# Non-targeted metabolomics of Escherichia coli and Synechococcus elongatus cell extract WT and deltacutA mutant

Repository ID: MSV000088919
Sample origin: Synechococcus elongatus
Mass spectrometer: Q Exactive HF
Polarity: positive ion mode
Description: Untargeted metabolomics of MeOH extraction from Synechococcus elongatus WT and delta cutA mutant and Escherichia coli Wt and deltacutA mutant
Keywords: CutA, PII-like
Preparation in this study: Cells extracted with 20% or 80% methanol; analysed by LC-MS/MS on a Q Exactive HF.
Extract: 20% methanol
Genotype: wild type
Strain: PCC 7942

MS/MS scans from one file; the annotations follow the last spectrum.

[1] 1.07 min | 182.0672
60.0562/648
86.0354/1403
97.0400/1741 [C4H5N2O+ loss of C2H3N3O]
113.0350/352
123.0190/722 [C5H3N2O2+ loss of CH5N3]
123.0440/365
136.0757/825
140.0453/10000 [C5H6N3O2+ loss of CH2N2]
141.0294/3657
154.0723/2300 [C5H8N5O+ loss of CO]
159.0129/1708
182.0672/2561 [C6H8N5O2+ (precursor)]
[2] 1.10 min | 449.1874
82.0655/1005 [C5H8N+]
84.0450/2910 [C4H6NO+]
109.9052/556
128.0706/10000 [C6H10NO2+]
130.0499/1371 [C5H8NO3+]
145.0732/515
173.0919/1866 [C7H13N2O3+]
187.9970/515
191.1026/1971 [C7H15N2O4+]
224.1809/1016
232.9337/560
239.1030/557 [C11H15N2O4+]
311.3667/488
431.1722/774
[3] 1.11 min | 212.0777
110.0352/549 [C4H4N3O+]
135.0301/1002 [C5H3N4O+ loss of C2H7NO2]
152.0566/10000 [C5H6N5O+ loss of C2H4O2]
153.0405/770 [C5H5N4O2+ loss of C2H5NO]
180.0515/1181 [C6H6N5O2+ loss of CH4O]
212.0778/479 [C7H10N5O3+ (precursor)]
[4] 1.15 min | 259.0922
84.0448/10000 [C4H6NO+]
102.0552/1095 [C4H8NO2+]
130.0499/3362 [C5H8NO3+]
148.0603/1794 [C5H10NO4+]
167.0814/354
195.0763/347
241.0815/497 [C10H13N2O5+ loss of H2O]
[5] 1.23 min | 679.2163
71.9204/351
117.9358/350
221.2562/895
226.0670/514
252.0854/573 [C10H15NNaO5+]
372.1244/698 [C23H18NO4+]
413.1480/396
473.1731/751
474.1506/364
534.1768/1016
571.7961/466
601.8074/409
617.2121/1230
635.2264/10000 [C24H40N2NaO16+ loss of CO2]
651.2188/456
656.9018/430
679.2146/732 [C25H40N2NaO18+ (precursor)]

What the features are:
1 (182.0672): Ion C6H8N5O2+, likely [M+H]+ of C6H7N5O2; structure open.
Chance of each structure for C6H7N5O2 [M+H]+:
NC1=NC(=O)C2NC=NC2C(=O)N1, p=12%
4-hydroxy-2-imino-1,4a,8,8a-tetrahydropteridin-7-one, NC1=NC2NC(=O)C=NC2C(=O)N1, p=11%
NC(N)=NC(=O)c1c[nH]c(=O)cn1 (in silico), p=6%
2-amino-4a,5,7,8-tetrahydropteridine-4,6-dione, NC1=NC(=O)C2NC(=O)CNC2=N1, p=5%
other, p=66%
2 (449.1874): Ion C17H29N4O10+, likely [M+H]+ of C17H28N4O10; structure open. Class: Carboxylic acids and derivatives.
Chance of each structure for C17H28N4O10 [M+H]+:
NC(CCCC(NC(=O)CCC(NC(=O)C(N)CCC(=O)O)C(=O)O)C(=O)O)C(=O)O (in silico), p=11%
NC(CCCC(NC(=O)CCC(NC(=O)CCC(N)C(=O)O)C(=O)O)C(=O)O)C(=O)O (in silico), p=7%
other, p=82%
3 (212.0777): Ion C7H10N5O3+, likely [M+H]+ of C7H9N5O3; structure open.
4 (259.0922): Ion formula C10H15N2O6+; adduct and structure open. Class: Carboxylic acids and derivatives.
5 (679.2163): Ion formula C25H40N2NaO18+; adduct and structure open. Class: Organooxygen compounds. Another ion of the same compound would help confirm this.
